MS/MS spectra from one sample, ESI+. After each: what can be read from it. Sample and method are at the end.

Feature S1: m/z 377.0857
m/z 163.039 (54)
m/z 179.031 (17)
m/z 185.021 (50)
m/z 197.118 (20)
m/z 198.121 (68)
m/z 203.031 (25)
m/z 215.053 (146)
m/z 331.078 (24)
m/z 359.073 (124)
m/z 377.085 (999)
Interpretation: Chlorogenic Acid, O=C(C=Cc1ccc(O)c(O)c1)OC1CC(O)(C(=O)O)CC(O)C1O or a close isomer (C16H18O9, [M+Na]+). Confidence 0.90. RT 3.1 min.
Peak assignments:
377.085 = C16H18NaO9+ (precursor)
359.073 = C16H16NaO8+ (loss of H2O)
215.053 = C7H12NaO6+
203.031 = C9H8NaO4+
185.021 = C9H6NaO3+
163.039 = C9H7O3+
Chance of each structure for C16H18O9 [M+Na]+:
0.35 Chlorogenic Acid, O=C(C=Cc1ccc(O)c(O)c1)OC1CC(O)(C(=O)O)CC(O)C1O
0.05 Cryptochlorogenic acid, O=C(C=Cc1ccc(O)c(O)c1)OC1C(O)CC(O)(C(=O)O)CC1O
0.03 1-Caffeoylquinic acid, O=C(C=Cc1ccc(O)c(O)c1)OC1(C(=O)O)CC(O)C(O)C(O)C1
0.57 none of these

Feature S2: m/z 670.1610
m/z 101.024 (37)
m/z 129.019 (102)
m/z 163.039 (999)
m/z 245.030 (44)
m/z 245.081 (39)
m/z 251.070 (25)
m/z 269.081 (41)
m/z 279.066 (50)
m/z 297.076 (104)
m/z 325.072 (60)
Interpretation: Ion C28H32NO18+, likely [2M+NH4]+ of C14H14O9; structure open. This ion alone may not settle the call. Confidence 0.91. RT 3.1 min.
Peak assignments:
325.072 = C18H13O6+
297.076 = C17H13O5+
279.066 = C17H11O4+
269.081 = C16H13O4+
245.030 = C9H9O8+
163.039 = C9H7O3+
129.019 = C5H5O4+

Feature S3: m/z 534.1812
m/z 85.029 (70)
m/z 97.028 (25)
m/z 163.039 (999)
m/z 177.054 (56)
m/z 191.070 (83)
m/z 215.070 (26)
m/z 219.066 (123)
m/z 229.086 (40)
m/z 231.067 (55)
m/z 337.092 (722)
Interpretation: Ion C22H32NO14+, likely [M+NH4]+ of C22H28O14; structure open. Confidence 0.88. RT 3.1 min.
Peak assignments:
337.092 = C16H17O8+
229.086 = C14H13O3+
219.066 = C12H11O4+
191.070 = C11H11O3+
177.054 = C10H9O3+
163.039 = C9H7O3+
85.029 = C4H5O2+

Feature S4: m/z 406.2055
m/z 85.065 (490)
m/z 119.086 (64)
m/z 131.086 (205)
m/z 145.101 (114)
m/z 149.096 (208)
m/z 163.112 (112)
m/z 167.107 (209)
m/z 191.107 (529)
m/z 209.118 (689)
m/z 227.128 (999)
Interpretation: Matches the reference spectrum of 12:4+3O fatty acyl hexoside. Formula C18H28O9, ion [M+NH4]+, structure O=C(O)CC1CCC(=O)C1CC=CCCOC1OC(CO)C(O)C(O)C1O. No standard was run, so an isomer is possible. RT 3.1 min.
Peak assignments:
227.128 = C12H19O4+
209.118 = C12H17O3+
191.107 = C12H15O2+
167.107 = C10H15O2+
163.112 = C11H15O+
149.096 = C10H13O+
145.101 = C11H13+
131.086 = C10H11+
119.086 = C9H11+
85.065 = C5H9O+

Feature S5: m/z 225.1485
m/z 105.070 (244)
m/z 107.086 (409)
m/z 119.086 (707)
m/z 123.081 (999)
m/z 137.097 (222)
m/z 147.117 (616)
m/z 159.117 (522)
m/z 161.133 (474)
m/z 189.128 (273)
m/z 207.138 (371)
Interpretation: The ion is C13H21O3+. Confidence 1.00. RT 3.1 min.
Peak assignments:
207.138 = C13H19O2+ (loss of H2O)
189.128 = C13H17O+ (loss of 2 H2O)
161.133 = C12H17+ (loss of CH2O2 + H2O)
159.117 = C12H15+ (loss of CH6O3)
147.117 = C11H15+ (loss of C2H6O3)
137.097 = C9H13O+ (loss of C4H8O2)
123.081 = C8H11O+
119.086 = C9H11+
107.086 = C8H11+
105.070 = C8H9+

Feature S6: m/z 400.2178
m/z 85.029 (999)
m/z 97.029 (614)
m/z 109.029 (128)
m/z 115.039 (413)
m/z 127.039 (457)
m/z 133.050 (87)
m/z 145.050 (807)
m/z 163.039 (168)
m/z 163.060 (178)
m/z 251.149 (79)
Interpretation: Ion C16H34NO10+, likely [M+NH4]+ of C16H30O10; structure open. Confidence 0.96. RT 3.2 min.
Peak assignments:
251.149 = C11H23O6+
163.060 = C6H11O5+
163.039 = C9H7O3+
145.050 = C6H9O4+
133.050 = C5H9O4+
127.039 = C6H7O3+
115.039 = C5H7O3+
109.029 = C6H5O2+
97.029 = C5H5O2+
85.029 = C4H5O2+
Chance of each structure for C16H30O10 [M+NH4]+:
0.10 CC(C)CCOC1OC(COC2OCC(O)C(O)C2O)C(O)C(O)C1O
0.08 CCCCCOC1OC(COC2OCC(O)C(O)C2O)C(O)C(O)C1O (in silico)
0.82 none of these

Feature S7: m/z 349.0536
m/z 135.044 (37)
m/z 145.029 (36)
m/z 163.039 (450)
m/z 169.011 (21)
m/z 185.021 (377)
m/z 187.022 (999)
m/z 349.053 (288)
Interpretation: Ion C14H14NaO9+, likely [M+Na]+ of C14H14O9; structure open. Confidence 1.00. RT 3.2 min.
Peak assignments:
349.053 = C14H14NaO9+ (precursor)
187.022 = C5H8NaO6+
185.021 = C9H6NaO3+
163.039 = C9H7O3+
Chance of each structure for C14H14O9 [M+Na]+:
0.06 COC(=O)C(OC(=O)C=Cc1ccc(O)c(O)c1)C(O)C(=O)O
0.04 O=C(O)CC(O)C(OC(=O)C=Cc1ccc(O)c(O)c1)C(=O)O (in silico)
0.90 none of these

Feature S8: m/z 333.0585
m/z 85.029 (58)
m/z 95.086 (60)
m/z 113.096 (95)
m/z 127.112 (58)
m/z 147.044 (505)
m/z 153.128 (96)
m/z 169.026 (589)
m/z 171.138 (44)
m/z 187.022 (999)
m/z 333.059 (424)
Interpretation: Ion C14H14NaO8+, likely [M+Na]+ of C14H14O8; structure open. Class: Cinnamic acids and derivatives. Confidence 0.97. RT 3.2 min.
Peak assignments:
333.059 = C14H14NaO8+ (precursor)
187.022 = C5H8NaO6+
169.026 = C9H6NaO2+
147.044 = C9H7O2+
95.086 = C7H11+
85.029 = C4H5O2+
Chance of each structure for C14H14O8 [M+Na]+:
0.12 Mono-trans-p-coumaroylmesotartaric acid, O=C(O)CC(O)C(OC(=O)C=Cc1ccc(O)cc1)C(=O)O
0.88 none of these

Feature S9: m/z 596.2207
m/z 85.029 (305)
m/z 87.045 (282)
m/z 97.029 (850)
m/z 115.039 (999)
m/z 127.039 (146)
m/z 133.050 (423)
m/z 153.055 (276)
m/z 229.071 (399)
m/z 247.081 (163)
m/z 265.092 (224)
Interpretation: Ion C24H38NO16+, likely [M+NH4]+ of C24H34O16; structure open. Confidence 1.00. RT 3.3 min.
Peak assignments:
265.092 = C10H17O8+
229.071 = C10H13O6+
153.055 = C8H9O3+
133.050 = C5H9O4+
127.039 = C6H7O3+
115.039 = C5H7O3+
97.029 = C5H5O2+
87.045 = C4H7O2+
85.029 = C4H5O2+

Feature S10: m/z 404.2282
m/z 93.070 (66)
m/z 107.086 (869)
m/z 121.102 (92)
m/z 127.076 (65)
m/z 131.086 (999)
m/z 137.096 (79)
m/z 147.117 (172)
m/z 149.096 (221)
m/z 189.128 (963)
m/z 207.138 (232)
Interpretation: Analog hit: a known compound | CC(=O)CCC1=C(C)C(OC2OC(CO)C(O)C(O)C2O)C(O)CC1(C)C | [M+NH4]+ | delta -2.0157 | -H2. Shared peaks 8, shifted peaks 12. So [M+NH4]+ of C19H30O8. The formula is firmer than the structure. RT 3.3 min.
Peak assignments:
207.138 = C13H19O2+
189.128 = C13H17O+
149.096 = C10H13O+
147.117 = C11H15+
131.086 = C10H11+
121.102 = C9H13+
107.086 = C8H11+
93.070 = C7H9+

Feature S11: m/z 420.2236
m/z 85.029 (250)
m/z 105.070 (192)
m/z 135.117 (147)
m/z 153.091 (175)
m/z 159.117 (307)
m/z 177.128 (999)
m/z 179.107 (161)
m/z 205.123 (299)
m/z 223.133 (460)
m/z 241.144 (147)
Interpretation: Ion C19H34NO9+, likely [M+NH4]+ of C19H30O9; structure open. Confidence 0.99. RT 3.3 min.
Peak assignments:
241.144 = C13H21O4+
223.133 = C13H19O3+
205.123 = C13H17O2+
179.107 = C11H15O2+
177.128 = C12H17O+
159.117 = C12H15+
153.091 = C9H13O2+
135.117 = C10H15+
105.070 = C8H9+
85.029 = C4H5O2+

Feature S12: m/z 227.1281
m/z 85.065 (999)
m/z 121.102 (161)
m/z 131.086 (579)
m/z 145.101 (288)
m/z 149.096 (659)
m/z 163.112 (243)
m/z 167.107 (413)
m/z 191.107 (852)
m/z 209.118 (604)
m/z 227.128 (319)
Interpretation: [M+H]+ of C12H18O4. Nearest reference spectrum 12-hydroxyjasmonic acid, O=C(O)CC1CCC(=O)C1CC=CCCO; the fit is partial, so an isomer is as likely. RT 3.4 min.
Peak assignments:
227.128 = C12H19O4+ (precursor)
209.118 = C12H17O3+ (loss of H2O)
191.107 = C12H15O2+ (loss of 2 H2O)
167.107 = C10H15O2+ (loss of C2H4O2)
163.112 = C11H15O+ (loss of CH2O2 + H2O)
149.096 = C10H13O+ (loss of C2H6O3)
145.101 = C11H13+ (loss of CH6O4)
131.086 = C10H11+ (loss of C2H8O4)
85.065 = C5H9O+

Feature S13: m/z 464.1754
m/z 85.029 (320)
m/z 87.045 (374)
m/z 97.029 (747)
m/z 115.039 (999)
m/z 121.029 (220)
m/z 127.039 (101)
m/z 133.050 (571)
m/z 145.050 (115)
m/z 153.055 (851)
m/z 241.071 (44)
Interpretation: Level 3: C19H26O12 | [M+NH4]+ | Gaultherin or isomer | C(=O)(OC)c1ccccc1OC1OC(COC2OCC(O)C(O)C2O)C(O)C(O)C1O. RT 3.4 min.
Peak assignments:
241.071 = C11H13O6+
153.055 = C8H9O3+
145.050 = C6H9O4+
133.050 = C5H9O4+
127.039 = C6H7O3+
121.029 = C7H5O2+
115.039 = C5H7O3+
97.029 = C5H5O2+
87.045 = C4H7O2+
85.029 = C4H5O2+

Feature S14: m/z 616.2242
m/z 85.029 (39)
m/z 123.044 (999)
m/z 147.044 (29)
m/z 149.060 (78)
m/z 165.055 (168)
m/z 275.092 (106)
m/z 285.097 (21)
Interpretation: Ion C27H38NO15+, likely [M+NH4]+ of C27H34O15; structure open. Class: Flavonoids. Confidence 0.99. RT 3.4 min.
Peak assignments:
275.092 = C15H15O5+
165.055 = C9H9O3+
149.060 = C9H9O2+
123.044 = C7H7O2+
Chance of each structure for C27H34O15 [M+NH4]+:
0.09 OCC1OC(Oc2ccc3c(c2)OC(c2ccc(O)c(OC4OC(CO)C(O)C(O)C4O)c2)C(O)C3)C(O)C(O)C1O (in silico)
0.03 OCC1OC(Oc2ccc3c(c2)OC(c2ccc(OC4OC(CO)C(O)C(O)C4O)c(O)c2)C(O)C3)C(O)C(O)C1O (in silico)
0.88 none of these

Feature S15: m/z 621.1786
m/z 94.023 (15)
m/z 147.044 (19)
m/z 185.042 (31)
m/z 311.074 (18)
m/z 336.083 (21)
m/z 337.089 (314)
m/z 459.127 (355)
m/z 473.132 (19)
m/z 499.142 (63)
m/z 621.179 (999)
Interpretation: Ion C27H34NaO15+, likely [M+Na]+ of C27H34O15; structure open. Confidence 0.97. RT 3.4 min.
Peak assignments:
621.179 = C27H34NaO15+ (precursor)
499.142 = C20H28NaO13+
473.132 = C20H25O13+
459.127 = C21H24NaO10+
337.089 = C14H18NaO8+
311.074 = C12H16NaO8+
185.042 = C6H10NaO5+
147.044 = C9H7O2+

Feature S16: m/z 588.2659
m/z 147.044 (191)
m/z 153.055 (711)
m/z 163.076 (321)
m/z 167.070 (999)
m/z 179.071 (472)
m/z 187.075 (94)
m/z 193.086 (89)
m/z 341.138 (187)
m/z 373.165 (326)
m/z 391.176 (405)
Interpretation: Ion C27H42NO13+, likely [M+NH4]+ of C27H38O13; structure open. Class: Lignan glycosides. Confidence 0.96. RT 3.5 min.
Peak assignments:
391.176 = C21H27O7+
193.086 = C11H13O3+
187.075 = C12H11O2+
179.071 = C10H11O3+
167.070 = C9H11O3+
163.076 = C10H11O2+
153.055 = C8H9O3+
147.044 = C9H7O2+

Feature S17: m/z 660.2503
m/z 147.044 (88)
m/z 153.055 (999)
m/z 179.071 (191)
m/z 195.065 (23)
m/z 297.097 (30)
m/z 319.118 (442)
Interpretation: Ion C29H42NO16+, likely [M+NH4]+ of C29H38O16; structure open. Confidence 0.98. RT 3.6 min.
Peak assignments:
319.118 = C17H19O6+
179.071 = C10H11O3+
153.055 = C8H9O3+
147.044 = C9H7O2+

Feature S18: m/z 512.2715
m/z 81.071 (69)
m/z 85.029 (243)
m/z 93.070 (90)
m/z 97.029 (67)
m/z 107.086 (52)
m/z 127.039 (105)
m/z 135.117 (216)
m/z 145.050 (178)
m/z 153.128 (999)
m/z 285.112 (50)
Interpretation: Ion C22H42NO12+, likely [M+NH4]+ of C22H38O12; structure open. Confidence 0.99. RT 3.7 min.
Peak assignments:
153.128 = C10H17O+
145.050 = C6H9O4+
135.117 = C10H15+
127.039 = C6H7O3+
107.086 = C8H11+
97.029 = C5H5O2+
93.070 = C7H9+
85.029 = C4H5O2+
81.071 = C6H9+

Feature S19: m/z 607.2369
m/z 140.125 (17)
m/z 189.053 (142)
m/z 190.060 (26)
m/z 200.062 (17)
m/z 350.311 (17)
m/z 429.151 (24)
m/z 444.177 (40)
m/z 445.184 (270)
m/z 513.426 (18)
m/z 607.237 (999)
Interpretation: Ion C28H40NaO13+, likely [M+Na]+ of C28H40O13; structure open. Class: Lignan glycosides. Confidence 0.95. RT 3.7 min.
Peak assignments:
607.237 = C28H40NaO13+ (precursor)
445.184 = C22H30NaO8+
444.177 = C22H29NaO8+•
189.053 = C9H10NaO3+
Chance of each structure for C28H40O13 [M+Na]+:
0.45 COc1cc(CC(CO)C(CO)Cc2cc(OC)c(OC3OC(CO)C(O)C(O)C3O)c(OC)c2)cc(OC)c1O
0.04 COCC(Cc1cc(OC)c(O)c(OC)c1)C(COC1OC(CO)C(O)C(O)C1O)Cc1cc(O)c(O)c(OC)c1
0.03 COc1cc(CC(CO)C(COC2OC(CO)C(O)C(O)C2O)Cc2cc(OC)c(O)c(OC)c2)cc(OC)c1O
0.48 none of these

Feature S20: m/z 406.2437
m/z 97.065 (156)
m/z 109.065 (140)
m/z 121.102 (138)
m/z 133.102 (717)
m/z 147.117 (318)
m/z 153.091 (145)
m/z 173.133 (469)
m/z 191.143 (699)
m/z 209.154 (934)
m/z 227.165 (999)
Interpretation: Ion C19H36NO8+, likely [M+NH4]+ of C19H32O8; structure open. Confidence 0.98. RT 3.7 min.
Peak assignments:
227.165 = C13H23O3+
209.154 = C13H21O2+
191.143 = C13H19O+
173.133 = C13H17+
153.091 = C9H13O2+
147.117 = C11H15+
133.102 = C10H13+
121.102 = C9H13+
109.065 = C7H9O+
97.065 = C6H9O+

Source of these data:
Organism or sample type: Psychotria insularum
Instrument: Q Exactive
Preparation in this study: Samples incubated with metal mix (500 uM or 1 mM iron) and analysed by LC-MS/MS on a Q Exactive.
Sample metadata: material: leaf extract; treatment: no metal added
Title: 10142020 Fe binding compounds
MassIVE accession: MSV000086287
